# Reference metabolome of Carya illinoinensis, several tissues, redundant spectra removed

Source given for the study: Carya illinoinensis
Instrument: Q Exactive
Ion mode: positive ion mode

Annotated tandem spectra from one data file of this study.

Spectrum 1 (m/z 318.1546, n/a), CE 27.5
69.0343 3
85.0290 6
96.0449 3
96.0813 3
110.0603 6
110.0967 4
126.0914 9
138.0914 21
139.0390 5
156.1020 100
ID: C14H24NO7+; most likely C14H23NO7 as [M+H]+. No structure assigned.
Fragment ions: 156.1020: C8H14NO2+ | 139.0390: C7H7O3+ | 138.0914: C8H12NO+ | 126.0914: C7H12NO+ | 110.0603: C6H8NO+ | 85.0290: C4H5O2+

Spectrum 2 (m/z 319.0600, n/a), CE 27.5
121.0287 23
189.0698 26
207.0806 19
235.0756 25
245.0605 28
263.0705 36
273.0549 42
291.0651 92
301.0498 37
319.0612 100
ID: The ion is C19H11O5+.
Fragment ions: 319.0612: C19H11O5+ precursor | 291.0651: C18H11O4+ | 263.0705: C17H11O3+ | 245.0605: C17H9O2+ | 235.0756: C16H11O2+ | 189.0698: C15H9+ | 121.0287: C7H5O2+

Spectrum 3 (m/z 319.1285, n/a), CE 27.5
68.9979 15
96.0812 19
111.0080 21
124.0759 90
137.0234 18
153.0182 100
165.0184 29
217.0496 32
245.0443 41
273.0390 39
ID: Ion formula probably C16H19N2O5+.
Fragment ions: 245.0443: C13H9O5+ | 217.0496: C12H9O4+ | 165.0184: C8H5O4+ | 153.0182: C7H5O4+ | 137.0234: C7H5O3+ | 124.0759: C7H10NO+ | 111.0080: C5H3O3+ | 96.0812: C6H10N+ | 68.9979: C3HO2+

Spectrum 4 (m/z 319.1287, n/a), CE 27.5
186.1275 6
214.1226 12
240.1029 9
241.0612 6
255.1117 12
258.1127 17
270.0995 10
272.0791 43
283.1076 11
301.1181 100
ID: C16H19N2O5+; most likely C16H18N2O5 as [M+H]+. No structure assigned.
Fragment ions: 301.1181: C16H17N2O4+ | 283.1076: C16H15N2O3+ | 272.0791: C14H12N2O4+• | 270.0995: C15H14N2O3+• | 258.1127: C15H16NO3+ | 241.0612: C13H9N2O3+ | 240.1029: C15H14NO2+ | 214.1226: C14H16NO+ | 186.1275: C13H16N+

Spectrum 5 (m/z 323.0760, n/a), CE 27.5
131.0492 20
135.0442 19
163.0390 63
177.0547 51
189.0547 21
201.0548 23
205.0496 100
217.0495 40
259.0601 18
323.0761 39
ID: C15H15O8+; most likely C15H14O8 as [M+H]+. No structure assigned.
Fragment ions: 323.0761: C15H15O8+ precursor | 259.0601: C14H11O5+ | 217.0495: C12H9O4+ | 205.0496: C11H9O4+ | 201.0548: C12H9O3+ | 189.0547: C11H9O3+ | 177.0547: C10H9O3+ | 163.0390: C9H7O3+ | 135.0442: C8H7O2+ | 131.0492: C9H7O+

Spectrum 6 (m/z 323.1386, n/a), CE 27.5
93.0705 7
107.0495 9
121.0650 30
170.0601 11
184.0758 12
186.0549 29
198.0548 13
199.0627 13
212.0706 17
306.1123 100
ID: Ion formula probably C19H19N2O3+.
Fragment ions: 306.1123: C19H16NO3+ | 212.0706: C13H10NO2+ | 199.0627: C12H9NO2+• | 198.0548: C12H8NO2+ | 186.0549: C11H8NO2+ | 184.0758: C12H10NO+ | 170.0601: C11H8NO+ | 121.0650: C8H9O+ | 107.0495: C7H7O+ | 93.0705: C7H9+

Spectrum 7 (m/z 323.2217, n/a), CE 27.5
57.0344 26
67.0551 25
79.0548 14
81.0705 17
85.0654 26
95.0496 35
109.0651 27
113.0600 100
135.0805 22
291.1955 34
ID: The ion is C19H31O4+.
Fragment ions: 291.1955: C18H27O3+ | 135.0805: C9H11O+ | 113.0600: C6H9O2+ | 109.0651: C7H9O+ | 95.0496: C6H7O+ | 85.0654: C5H9O+ | 81.0705: C6H9+ | 79.0548: C6H7+ | 67.0551: C5H7+ | 57.0344: C3H5O+

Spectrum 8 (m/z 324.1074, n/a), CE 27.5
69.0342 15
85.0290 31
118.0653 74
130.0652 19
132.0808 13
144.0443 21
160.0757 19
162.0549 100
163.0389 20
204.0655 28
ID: The ion is C15H18NO7+.
Fragment ions: 204.0655: C11H10NO3+ | 163.0389: C9H7O3+ | 162.0549: C9H8NO2+ | 160.0757: C10H10NO+ | 144.0443: C9H6NO+ | 132.0808: C9H10N+ | 130.0652: C9H8N+ | 118.0653: C8H8N+ | 85.0290: C4H5O2+ | 69.0342: C4H5O+

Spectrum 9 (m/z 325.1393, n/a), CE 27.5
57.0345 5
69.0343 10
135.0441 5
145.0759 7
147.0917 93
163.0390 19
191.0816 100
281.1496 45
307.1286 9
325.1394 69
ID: C15H21N2O6+; most likely C15H20N2O6 as [M+H]+. No structure assigned.
Fragment ions: 325.1394: C15H21N2O6+ precursor | 307.1286: C15H19N2O5+ | 281.1496: C14H21N2O4+ | 191.0816: C10H11N2O2+ | 163.0390: C9H7O3+ | 147.0917: C9H11N2+ | 145.0759: C9H9N2+ | 135.0441: C8H7O2+ | 69.0343: C4H5O+ | 57.0345: C3H5O+
Possible structures for C15H20N2O6 [M+H]+ (probability): Quinoxalinedione + 2Methyl +, Cc1cc2[nH]c(=O)c(=O)n(CC(O)C(O)C(O)CO)c2cc1C: 0.20 | Cc1cc2nc(C(=O)O)n(CC(O)C(O)C(O)CO)c2cc1C (in silico): 0.16 | none of these: 0.64

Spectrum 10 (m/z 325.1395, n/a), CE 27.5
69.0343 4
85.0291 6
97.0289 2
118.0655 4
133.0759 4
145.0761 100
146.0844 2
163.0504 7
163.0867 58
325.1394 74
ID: C15H21N2O6+; most likely C15H20N2O6 as [M+H]+. No structure assigned.
Fragment ions: 325.1394: C15H21N2O6+ precursor | 163.0867: C9H11N2O+ | 163.0504: C8H7N2O2+ | 145.0761: C9H9N2+ | 133.0759: C8H9N2+ | 85.0291: C4H5O2+
Possible structures for C15H20N2O6 [M+H]+ (probability): Cc1ccc2nc(COC3OC(CO)C(O)C(O)C3O)[nH]c2c1 (in silico): 0.14 | none of these: 0.86

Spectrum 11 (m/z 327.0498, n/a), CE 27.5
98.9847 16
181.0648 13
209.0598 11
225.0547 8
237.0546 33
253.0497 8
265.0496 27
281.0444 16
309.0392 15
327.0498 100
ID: C17H11O7+; most likely C17H10O7 as [M+H]+. No structure assigned.
Fragment ions: 327.0498: C17H11O7+ precursor | 309.0392: C17H9O6+ | 281.0444: C16H9O5+ | 265.0496: C16H9O4+ | 253.0497: C15H9O4+ | 237.0546: C15H9O3+ | 225.0547: C14H9O3+ | 209.0598: C14H9O2+ | 181.0648: C13H9O+

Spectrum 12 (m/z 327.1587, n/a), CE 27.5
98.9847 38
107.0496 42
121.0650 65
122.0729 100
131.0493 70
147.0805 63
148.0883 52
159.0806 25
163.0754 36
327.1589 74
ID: The ion is C20H23O4+.
Fragment ions: 327.1589: C20H23O4+ precursor | 163.0754: C10H11O2+ | 159.0806: C11H11O+ | 148.0883: C10H12O+• | 147.0805: C10H11O+ | 131.0493: C9H7O+ | 122.0729: C8H10O+• | 121.0650: C8H9O+ | 107.0496: C7H7O+
